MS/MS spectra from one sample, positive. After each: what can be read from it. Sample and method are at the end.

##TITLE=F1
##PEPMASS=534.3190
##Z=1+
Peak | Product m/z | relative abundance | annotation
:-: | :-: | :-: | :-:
1 | 86.096 | 0.07 | C5H12N+
2 | 104.108 | 0.35 | C5H14NO+
3 | 125.000 | 0.09 | C2H6O4P+
4 | 162.021 | 0.04 | 
5 | 184.074 | 0.87 | C5H15NO4P+
6 | 185.079 | 0.10 | 
7 | 405.236 | 0.04 | 
8 | 435.255 | 0.06 | 
9 | 436.257 | 0.05 | 
10 | 462.263 | 0.04 | C22H41NO7P+ (C4H8O lost)
11 | 489.294 | 0.07 | 
12 | 507.300 | 0.19 | 
13 | 508.304 | 0.04 | 
14 | 516.314 | 0.05 | C26H47NO7P+ (H2O lost)
15 | 517.298 | 0.04 | C26H46O8P+ (NH3 lost)
16 | 518.323 | 0.04 | 
17 | 534.319 | 1.00 | C26H49NO8P+ (precursor)
Result: The ion is C26H49NO8P+. Class: Glycerophospholipids. RT = 7.0 min

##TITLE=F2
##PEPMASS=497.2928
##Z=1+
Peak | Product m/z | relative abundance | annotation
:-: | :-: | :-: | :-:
1 | 145.102 | 0.05 | C11H13+
2 | 147.117 | 0.04 | C11H15+
3 | 159.116 | 0.05 | 
4 | 291.230 | 0.04 | 
5 | 399.326 | 0.36 | C27H43O2+ (H2O4S lost)
6 | 400.329 | 0.11 | 
7 | 417.337 | 1.00 | C27H45O3+ (SO3 lost)
8 | 418.340 | 0.31 | 
9 | 419.344 | 0.04 | 
10 | 464.283 | 0.05 | 
Result: The ion is C27H45O6S+. Class: Steroids and steroid derivatives. RT = 6.3 min

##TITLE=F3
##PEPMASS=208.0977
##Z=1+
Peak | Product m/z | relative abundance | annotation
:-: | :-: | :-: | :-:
1 | 120.081 | 1.00 | C8H10N+ phenylalanine immonium
2 | 121.084 | 0.08 | 
3 | 162.092 | 0.36 | C10H12NO+ (CH2O2 lost)
4 | 166.087 | 0.29 | C9H12NO2+ (C2H2O lost)
5 | 167.091 | 0.08 | 
6 | 208.099 | 0.11 | C11H14NO3+ (precursor)
Result: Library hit: N-acetylphenylalanine; C11H13NO3; [M+H]+; CC(=O)NC(Cc1ccccc1)C(=O)O. (Organic acids and derivatives > Carboxylic acids and derivatives). RT = 4.0 min

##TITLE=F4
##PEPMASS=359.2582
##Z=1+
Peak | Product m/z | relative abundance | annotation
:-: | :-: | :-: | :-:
1 | 119.086 | 0.04 | C9H11+
2 | 143.086 | 0.05 | C11H11+
3 | 159.116 | 0.04 | 
4 | 171.117 | 0.09 | C13H15+
5 | 185.132 | 0.07 | 
6 | 199.152 | 0.05 | 
7 | 231.138 | 0.04 | C15H19O2+
8 | 233.154 | 0.04 | C15H21O2+
9 | 245.154 | 0.05 | C16H21O2+
10 | 281.228 | 0.06 | C21H29+ (C2H6O3 lost)
11 | 323.236 | 0.07 | 
12 | 341.248 | 1.00 | C23H33O2+ (H2O lost)
13 | 342.252 | 0.17 | 
14 | 359.260 | 0.25 | C23H35O3+ (precursor)
Result: The ion is C23H35O3+. Class: Steroids and steroid derivatives. RT = 6.3 min

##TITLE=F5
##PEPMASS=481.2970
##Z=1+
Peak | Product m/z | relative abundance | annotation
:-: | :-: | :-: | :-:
1 | 81.070 | 0.08 | C6H9+
2 | 107.086 | 0.09 | C8H11+
3 | 109.102 | 0.09 | C8H13+
4 | 119.086 | 0.08 | C9H11+
5 | 126.024 | 0.16 | 
6 | 133.103 | 0.07 | 
7 | 135.117 | 0.08 | C10H15+
8 | 145.102 | 0.25 | C11H13+
9 | 147.118 | 0.13 | C11H15+
10 | 149.134 | 0.09 | C11H17+
11 | 157.104 | 0.08 | 
12 | 159.118 | 0.18 | C12H15+
13 | 161.133 | 0.15 | C12H17+
14 | 173.133 | 0.15 | C13H17+
15 | 201.163 | 0.09 | 
16 | 213.165 | 0.07 | C16H21+
17 | 253.196 | 0.09 | C19H25+
18 | 255.209 | 0.08 | 
19 | 257.226 | 0.19 | 
20 | 271.206 | 0.15 | C19H27O+
21 | 271.241 | 0.12 | 
22 | 365.322 | 0.50 | 
23 | 366.322 | 0.16 | 
24 | 383.332 | 0.84 | C27H43O+ (H2O4S lost)
25 | 384.335 | 0.22 | 
26 | 401.340 | 0.11 | 
27 | 463.286 | 0.24 | 
28 | 481.299 | 1.00 | C27H45O5S+ (precursor)
Result: Ion C27H45O5S+, likely [M+H-2H2O]+ of C27H48O7S; structure open. Class: Steroids and steroid derivatives. RT = 7.0 min.
Ranked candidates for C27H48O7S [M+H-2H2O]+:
CC(CCCC(C)C1CCC2C3C(O)CC4CC(O)CCC4(C)C3CC(O)C12C)COS(=O)(=O)O (in silico), p=0.10
not listed, p=0.90

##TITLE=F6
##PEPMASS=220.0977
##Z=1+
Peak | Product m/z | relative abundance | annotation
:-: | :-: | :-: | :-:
1 | 79.054 | 0.02 | C6H7+
2 | 91.056 | 0.02 | 
3 | 103.055 | 0.07 | C8H7+
4 | 104.053 | 0.02 | 
5 | 105.070 | 0.15 | C8H9+
6 | 106.075 | 0.05 | 
7 | 118.068 | 0.02 | 
8 | 120.080 | 0.04 | 
9 | 128.063 | 0.02 | 
10 | 129.070 | 0.05 | C10H9+ (C2H5NO3 lost)
11 | 130.067 | 0.05 | C9H8N+ (C3H6O3 lost)
12 | 141.071 | 0.02 | C11H9+ (CH5NO3 lost)
13 | 144.081 | 0.03 | C10H10N+ (C2H4O3 lost)
14 | 146.094 | 0.05 | 
15 | 156.080 | 0.08 | 
16 | 174.092 | 0.40 | C11H12NO+ (CH2O2 lost)
17 | 175.095 | 0.08 | 
18 | 176.071 | 0.03 | C10H10NO2+ (C2H4O lost)
19 | 177.075 | 0.02 | 
20 | 192.100 | 0.02 | 
21 | 220.097 | 1.00 | C12H14NO3+ (precursor)
Result: The ion is C12H14NO3+. Class: Carboxylic acids and derivatives. RT = 4.1 min

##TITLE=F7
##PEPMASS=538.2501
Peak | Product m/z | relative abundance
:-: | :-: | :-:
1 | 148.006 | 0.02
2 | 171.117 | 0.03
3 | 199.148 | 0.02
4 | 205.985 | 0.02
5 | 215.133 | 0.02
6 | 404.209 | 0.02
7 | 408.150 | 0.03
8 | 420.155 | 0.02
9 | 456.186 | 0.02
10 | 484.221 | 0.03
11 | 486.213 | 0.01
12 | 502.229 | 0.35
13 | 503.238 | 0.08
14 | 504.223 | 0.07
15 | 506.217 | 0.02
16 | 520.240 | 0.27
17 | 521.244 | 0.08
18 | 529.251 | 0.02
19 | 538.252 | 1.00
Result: Not annotated. RT = 6.1 min

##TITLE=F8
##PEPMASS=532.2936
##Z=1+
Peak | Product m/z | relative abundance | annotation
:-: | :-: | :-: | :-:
1 | 126.023 | 0.19 | 
2 | 169.102 | 0.04 | 
3 | 197.133 | 0.08 | C15H17+
4 | 199.148 | 0.07 | 
5 | 208.065 | 0.14 | 
6 | 213.164 | 0.04 | C16H21+
7 | 225.164 | 0.04 | 
8 | 227.144 | 0.06 | C16H19O+
9 | 253.196 | 0.06 | 
10 | 317.227 | 0.06 | C24H29+
11 | 335.237 | 0.25 | C24H31O+
12 | 336.240 | 0.09 | 
13 | 460.252 | 0.52 | 
14 | 461.255 | 0.17 | 
15 | 462.257 | 0.04 | 
16 | 478.262 | 1.00 | 
17 | 479.265 | 0.33 | 
18 | 480.270 | 0.14 | 
19 | 496.274 | 0.28 | C26H42NO6S+ (2 H2O lost)
20 | 497.275 | 0.10 | 
21 | 514.282 | 0.20 | 
22 | 515.288 | 0.05 | 
23 | 532.294 | 0.18 | C26H46NO8S+ (precursor)
Result: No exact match. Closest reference: 3alpha,6beta,7beta,12alpha-Tetrahydroxy-5beta-cholan-24-oic Acid, CC(CCC(=O)O)C1CCC2C3C(O)C(O)C4CC(O)CCC4(C)C3CC(O)C12C ([M+H]+ 425.2898), shifted by +107.0041 (+C2H5NO2S). Formula C26H45NO8S, [M+H]+. Treat the relationship as a lead only. RT = 5.0 min

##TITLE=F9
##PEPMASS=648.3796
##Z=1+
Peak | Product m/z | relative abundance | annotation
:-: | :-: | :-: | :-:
1 | 87.046 | 0.06 | 
2 | 89.061 | 0.33 | C4H9O2+
3 | 99.046 | 0.09 | 
4 | 111.044 | 0.06 | C6H7O2+
5 | 129.055 | 0.04 | C6H9O3+
6 | 133.087 | 0.31 | C6H13O3+
7 | 155.071 | 0.07 | C8H11O3+
8 | 173.082 | 0.04 | C8H13O4+
9 | 177.113 | 0.15 | C8H17O4+
10 | 184.076 | 0.04 | 
11 | 205.099 | 0.05 | 
12 | 393.212 | 0.04 | 
13 | 631.354 | 1.00 | C28H55O15+ (NH3 lost)
14 | 632.357 | 0.28 | 
15 | 633.361 | 0.08 | 
16 | 648.380 | 0.88 | C28H58NO15+ (precursor)
Result: Ion C28H58NO15+, likely [M+NH4]+ of C28H54O15; structure open. RT = 4.3 min.
Ranked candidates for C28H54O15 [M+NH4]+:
OCCOCCOCCOCCOCCOCCOC1COC2C(OCCOCCOCCOCCOCCO)COC12 (in silico), p=0.08
O=C(O)CCCCC(=O)OCCOCCOCCOCCOCCOCCOCCOCCOCCOCCOCCO, p=0.05
not listed, p=0.87

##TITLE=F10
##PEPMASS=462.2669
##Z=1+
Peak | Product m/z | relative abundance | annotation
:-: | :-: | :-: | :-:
1 | 119.087 | 0.02 | C9H11+
2 | 121.103 | 0.02 | C9H13+
3 | 126.023 | 0.14 | C2H8NO3S+
4 | 131.087 | 0.03 | C10H11+
5 | 133.096 | 0.02 | 
6 | 145.101 | 0.04 | 
7 | 147.117 | 0.03 | C11H15+
8 | 157.101 | 0.04 | C12H13+
9 | 159.117 | 0.05 | C12H15+
10 | 171.116 | 0.02 | 
11 | 173.135 | 0.02 | 
12 | 183.118 | 0.03 | C14H15+
13 | 185.132 | 0.05 | 
14 | 199.150 | 0.08 | C15H19+
15 | 208.065 | 0.07 | C7H14NO4S+
16 | 209.134 | 0.07 | C16H17+
17 | 211.152 | 0.03 | C13H23S+
18 | 213.164 | 0.06 | C16H21+
19 | 223.148 | 0.02 | C17H19+
20 | 225.165 | 0.03 | C17H21+
21 | 227.143 | 0.04 | 
22 | 227.179 | 0.04 | 
23 | 295.240 | 0.02 | 
24 | 319.243 | 0.08 | C24H31+
25 | 337.253 | 0.34 | C24H33O+
26 | 338.257 | 0.07 | 
27 | 352.156 | 0.02 | 
28 | 462.268 | 1.00 | C26H40NO4S+ (precursor)
Result: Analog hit: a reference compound | CC(CCC(=O)NCCS(=O)(=O)O)C1CCC2C3CCC4CCCCC4(C)C3CC(O)C12C | [M+H-H2O]+ | delta -4.0313 | -H4. Ion formula C26H40NO4S+. The scaffold is a hypothesis. RT = 5.1 min

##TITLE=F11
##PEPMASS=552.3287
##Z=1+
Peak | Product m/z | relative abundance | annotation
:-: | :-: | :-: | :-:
1 | 86.097 | 0.05 | C5H12N+
2 | 104.107 | 0.09 | C5H14NO+
3 | 125.000 | 0.09 | C2H6O4P+
4 | 184.074 | 1.00 | C5H15NO4P+
5 | 464.248 | 0.09 | 
6 | 518.224 | 0.05 | 
7 | 518.325 | 0.14 | 
8 | 534.320 | 0.15 | C26H49NO8P+ (H2O lost)
9 | 536.234 | 0.05 | 
10 | 552.324 | 0.09 | 
Result: Ion C26H51NO9P+, likely [M+H]+ of C26H50NO9P; structure open. Class: Glycerophospholipids. RT = 7.0 min

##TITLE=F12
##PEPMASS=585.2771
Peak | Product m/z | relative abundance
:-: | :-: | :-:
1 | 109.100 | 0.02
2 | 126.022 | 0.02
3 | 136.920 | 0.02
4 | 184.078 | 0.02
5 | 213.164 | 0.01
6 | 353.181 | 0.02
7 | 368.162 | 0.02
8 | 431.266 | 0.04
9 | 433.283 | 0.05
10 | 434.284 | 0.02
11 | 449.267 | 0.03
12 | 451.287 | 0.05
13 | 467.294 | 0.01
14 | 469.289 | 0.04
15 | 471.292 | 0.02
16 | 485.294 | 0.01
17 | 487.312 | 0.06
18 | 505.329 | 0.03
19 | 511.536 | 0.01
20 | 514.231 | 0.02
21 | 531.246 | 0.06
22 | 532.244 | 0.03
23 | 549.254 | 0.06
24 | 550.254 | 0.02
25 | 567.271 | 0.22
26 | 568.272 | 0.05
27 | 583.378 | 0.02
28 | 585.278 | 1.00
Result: No confident match or formula. RT = 6.7 min

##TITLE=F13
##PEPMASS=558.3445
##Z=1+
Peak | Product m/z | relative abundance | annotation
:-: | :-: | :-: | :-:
1 | 126.023 | 0.53 | C2H8NO3S+
2 | 147.119 | 0.19 | C11H15+
3 | 159.117 | 0.24 | C12H15+
4 | 173.133 | 0.15 | C13H17+
5 | 199.149 | 0.13 | C15H19+
6 | 201.163 | 0.13 | 
7 | 208.064 | 0.15 | C7H14NO4S+
8 | 213.162 | 0.15 | 
9 | 250.112 | 0.14 | C10H20NO4S+
10 | 253.192 | 0.19 | 
11 | 269.186 | 0.12 | 
12 | 379.299 | 0.17 | 
13 | 462.272 | 0.15 | C26H40NO4S+ (C3H12O3 lost)
14 | 464.282 | 0.95 | 
15 | 465.282 | 0.22 | 
16 | 480.276 | 0.18 | 
17 | 482.291 | 0.19 | 
18 | 502.299 | 0.26 | 
19 | 503.301 | 0.12 | 
20 | 504.312 | 0.45 | 
21 | 505.314 | 0.29 | 
22 | 520.310 | 0.54 | 
23 | 521.306 | 0.16 | 
24 | 522.326 | 1.00 | C29H48NO5S+ (2 H2O lost)
25 | 523.330 | 0.31 | 
26 | 524.320 | 0.14 | C29H48O6S+•
27 | 538.320 | 0.17 | 
28 | 556.257 | 0.21 | 
Result: Ion C29H52NO7S+, likely [M+H]+ of C29H51NO7S; structure open. Class: Steroids and steroid derivatives. RT = 6.0 min

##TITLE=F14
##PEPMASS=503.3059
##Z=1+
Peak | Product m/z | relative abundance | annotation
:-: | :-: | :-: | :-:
1 | 87.044 | 0.09 | C4H7O2+
2 | 89.060 | 0.91 | C4H9O2+
3 | 131.070 | 0.05 | 
4 | 133.087 | 1.00 | C6H13O3+
5 | 134.090 | 0.05 | 
6 | 175.097 | 0.06 | C8H15O4+
7 | 177.113 | 0.54 | C8H17O4+
8 | 221.140 | 0.15 | C10H21O5+
9 | 265.163 | 0.09 | 
10 | 503.306 | 0.56 | C22H47O12+ (precursor)
Result: [M+H]+ of undecaethylene glycol (C22H46O12); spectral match. C(COCCOCCO)OCCOCCOCCOCCOCCOCCOCCOCCO. Belongs to Organic oxygen compounds > Organooxygen compounds. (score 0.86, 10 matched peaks). RT = 4.1 min

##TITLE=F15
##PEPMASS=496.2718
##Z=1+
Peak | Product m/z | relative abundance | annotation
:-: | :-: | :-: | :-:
1 | 126.023 | 1.00 | C2H8NO3S+
2 | 145.102 | 0.09 | C11H13+
3 | 147.116 | 0.06 | 
4 | 157.102 | 0.11 | C12H13+
5 | 159.118 | 0.12 | C12H15+
6 | 161.134 | 0.07 | C12H17+
7 | 173.132 | 0.06 | 
8 | 177.129 | 0.09 | C12H17O+
9 | 183.116 | 0.07 | 
10 | 197.134 | 0.07 | C15H17+
11 | 199.148 | 0.07 | 
12 | 208.064 | 0.15 | C7H14NO4S+
13 | 209.131 | 0.07 | 
14 | 213.163 | 0.07 | 
15 | 317.225 | 0.06 | 
16 | 335.238 | 0.27 | C24H31O+
17 | 337.254 | 0.16 | C24H33O+
18 | 353.249 | 0.16 | C24H33O2+
19 | 371.261 | 0.07 | 
20 | 460.251 | 0.28 | 
21 | 461.253 | 0.08 | 
22 | 462.268 | 0.26 | 
23 | 476.248 | 0.09 | 
24 | 478.263 | 0.49 | C26H40NO5S+ (H2O lost)
25 | 479.265 | 0.16 | 
26 | 480.273 | 0.22 | 
27 | 494.256 | 0.08 | 
28 | 496.272 | 0.55 | C26H42NO6S+ (precursor)
Result: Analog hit: taurohyocholic acid | CC(CCC(=O)NCCS(=O)(=O)O)C1CCC2C3C(O)C(O)C4CC(O)CCC4(C)C3CCC12C | [M+H-H2O]+ | delta -2.0157 | -H2. Ion formula C26H42NO6S+. The link is tentative. RT = 4.5 min

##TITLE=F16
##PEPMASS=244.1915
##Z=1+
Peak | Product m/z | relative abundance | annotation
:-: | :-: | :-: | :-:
1 | 83.088 | 0.09 | 
2 | 121.104 | 0.04 | 
3 | 163.149 | 0.08 | C12H19+ (CH7NO3 lost)
4 | 180.176 | 0.10 | C12H22N+ (CH2O2 + H2O lost)
5 | 181.162 | 0.04 | 
6 | 198.186 | 0.06 | C12H24NO+ (CH2O2 lost)
7 | 208.172 | 0.08 | 
8 | 226.181 | 1.00 | C13H24NO2+ (H2O lost)
9 | 227.182 | 0.19 | 
10 | 228.186 | 0.04 | 
Result: Ion C13H26NO3+, likely [M+H]+ of C13H25NO3; structure open. Class: Fatty Acyls. RT = 5.9 min.
Ranked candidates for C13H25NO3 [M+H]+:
13-amino-13-oxotridecanoic acid, NC(=O)CCCCCCCCCCCC(=O)O (in silico), p=0.21
not listed, p=0.79

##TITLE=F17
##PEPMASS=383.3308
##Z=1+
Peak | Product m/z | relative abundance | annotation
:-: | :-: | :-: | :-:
1 | 81.071 | 0.04 | 
2 | 95.087 | 0.06 | C7H11+
3 | 107.086 | 0.06 | C8H11+
4 | 109.102 | 0.06 | C8H13+
5 | 111.116 | 0.04 | 
6 | 119.087 | 0.08 | C9H11+
7 | 121.102 | 0.07 | C9H13+
8 | 133.103 | 0.08 | 
9 | 137.134 | 0.06 | 
10 | 145.102 | 0.07 | C11H13+
11 | 147.118 | 0.09 | C11H15+
12 | 149.133 | 0.05 | C11H17+
13 | 159.117 | 0.04 | C12H15+
14 | 161.132 | 0.07 | 
15 | 163.149 | 0.06 | C12H19+
16 | 173.132 | 0.05 | 
17 | 187.150 | 0.08 | C14H19+
18 | 199.150 | 0.05 | C15H19+
19 | 201.165 | 0.08 | C15H21+
20 | 213.163 | 0.04 | 
21 | 215.183 | 0.05 | 
22 | 227.182 | 0.04 | C17H23+
23 | 245.189 | 0.04 | 
24 | 257.228 | 0.14 | C19H29+
25 | 271.243 | 0.10 | C20H31+
26 | 365.321 | 0.25 | C27H41+ (H2O lost)
27 | 366.321 | 0.04 | 
28 | 383.331 | 1.00 | C27H43O+ (precursor)
Result: The ion is C27H43O+. May be an in-source fragment. RT = 7.0 min

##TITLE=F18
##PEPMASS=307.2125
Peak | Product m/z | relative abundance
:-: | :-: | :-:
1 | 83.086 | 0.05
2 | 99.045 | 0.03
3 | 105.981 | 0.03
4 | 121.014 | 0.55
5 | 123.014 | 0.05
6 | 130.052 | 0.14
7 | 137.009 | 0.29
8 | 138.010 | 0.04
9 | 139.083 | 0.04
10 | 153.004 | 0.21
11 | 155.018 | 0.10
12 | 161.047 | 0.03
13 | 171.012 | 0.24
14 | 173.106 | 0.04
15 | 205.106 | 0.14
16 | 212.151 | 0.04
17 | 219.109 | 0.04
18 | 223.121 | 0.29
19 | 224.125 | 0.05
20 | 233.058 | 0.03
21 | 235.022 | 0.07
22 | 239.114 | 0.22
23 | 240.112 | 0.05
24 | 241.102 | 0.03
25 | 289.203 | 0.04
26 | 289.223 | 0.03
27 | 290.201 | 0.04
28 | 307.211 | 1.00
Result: Unassigned. RT = 5.7 min

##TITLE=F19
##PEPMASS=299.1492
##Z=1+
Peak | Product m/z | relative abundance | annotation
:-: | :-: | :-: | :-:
1 | 83.050 | 0.11 | C5H7O+
2 | 85.029 | 0.10 | C4H5O2+
3 | 87.045 | 0.05 | C4H7O2+
4 | 103.040 | 0.07 | C4H7O3+
5 | 107.086 | 0.20 | C8H11+
6 | 111.045 | 0.19 | C6H7O2+
7 | 119.086 | 0.05 | C9H11+
8 | 129.056 | 0.43 | C6H9O3+
9 | 135.081 | 1.00 | C9H11O+
10 | 136.084 | 0.09 | 
11 | 147.066 | 0.26 | C6H11O4+
12 | 165.077 | 0.27 | C6H13O5+
Result: Ion C15H23O6+, likely [M+H]+ of C15H22O6; structure open. RT = 4.4 min.
Ranked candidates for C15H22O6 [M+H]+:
Cc1ccc(C2OCC(O)C(C(O)C(O)CO)O2)cc1C, p=0.17
Cc1ccc(C2OC(CO)C(O)C(C(O)CO)O2)cc1C, p=0.08
Cc1ccc(C2OCC(O)C(C(O)C(O)CO)O2)c(C)c1, p=0.06
not listed, p=0.69

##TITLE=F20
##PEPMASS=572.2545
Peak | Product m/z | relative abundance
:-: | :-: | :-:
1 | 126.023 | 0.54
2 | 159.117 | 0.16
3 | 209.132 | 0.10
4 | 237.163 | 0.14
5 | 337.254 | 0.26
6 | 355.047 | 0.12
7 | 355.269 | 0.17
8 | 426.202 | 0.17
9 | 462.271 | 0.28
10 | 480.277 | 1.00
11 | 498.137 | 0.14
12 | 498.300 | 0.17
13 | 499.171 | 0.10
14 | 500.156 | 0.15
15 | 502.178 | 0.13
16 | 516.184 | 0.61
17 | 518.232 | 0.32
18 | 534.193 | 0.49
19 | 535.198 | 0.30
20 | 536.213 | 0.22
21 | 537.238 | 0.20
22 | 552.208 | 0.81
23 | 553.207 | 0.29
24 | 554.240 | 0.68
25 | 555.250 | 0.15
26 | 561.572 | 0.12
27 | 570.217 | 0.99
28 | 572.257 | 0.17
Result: Unassigned. RT = 4.7 min

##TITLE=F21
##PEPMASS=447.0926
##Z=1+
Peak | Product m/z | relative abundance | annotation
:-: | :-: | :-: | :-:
1 | 271.061 | 1.00 | C15H11O5+
2 | 272.064 | 0.15 | 
3 | 447.091 | 0.12 | C21H19O11+ (precursor)
Result: Ion C21H19O11+, likely [M+H]+ of C21H18O11; structure open. Class: Isoflavonoids. RT = 4.3 min.
Ranked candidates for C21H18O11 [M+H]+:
O=C(O)C1OC(Oc2cc(O)c3c(=O)c(-c4ccc(O)cc4)coc3c2)C(O)C(O)C1O, p=0.16
not listed, p=0.84

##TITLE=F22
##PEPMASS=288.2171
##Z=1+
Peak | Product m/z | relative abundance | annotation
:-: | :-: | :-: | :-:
1 | 83.086 | 0.03 | C6H11+
2 | 85.029 | 0.39 | C4H5O2+
3 | 127.113 | 0.05 | C8H15O+
4 | 169.079 | 0.02 | 
5 | 178.933 | 0.02 | 
6 | 229.145 | 0.08 | C12H21O4+ (C3H9N lost)
7 | 230.150 | 0.02 | 
8 | 238.069 | 0.02 | 
9 | 277.107 | 0.02 | 
10 | 279.112 | 0.03 | 
11 | 288.218 | 1.00 | C15H30NO4+ (precursor)
Result: The ion is C15H30NO4+. Class: Fatty Acyls. RT = 5.6 min

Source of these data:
Sample origin: Mus musculus
Instrument: maXis 4G
Preparation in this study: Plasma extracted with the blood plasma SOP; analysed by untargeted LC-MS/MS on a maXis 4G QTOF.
Sample: group: germ-free mouse
Project: Nobel twin study blood plasma
Tags: blood, serum, twins, NAFLD, Cirrhosis
